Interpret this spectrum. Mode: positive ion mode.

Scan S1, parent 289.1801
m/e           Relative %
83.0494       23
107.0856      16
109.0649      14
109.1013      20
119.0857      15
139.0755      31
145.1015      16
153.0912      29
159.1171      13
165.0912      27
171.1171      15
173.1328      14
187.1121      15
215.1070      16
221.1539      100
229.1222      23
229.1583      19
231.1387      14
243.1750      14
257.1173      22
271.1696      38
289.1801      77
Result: Assigned ions: 271.1696 C18H23O2+, 221.1539 C14H21O2+, 165.0912 C10H13O2+, 153.0912 C9H13O2+, 139.0755 C8H11O2+, 83.0494 C5H7O+. Ion formula C18H25O3+; adduct and structure open. tR 9.7 min.

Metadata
Source given for the study: Ocean Environmental Samples
Acquired on: Q Exactive
Method: Q Exactive
Study: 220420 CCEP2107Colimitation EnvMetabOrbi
Keywords: Ocean
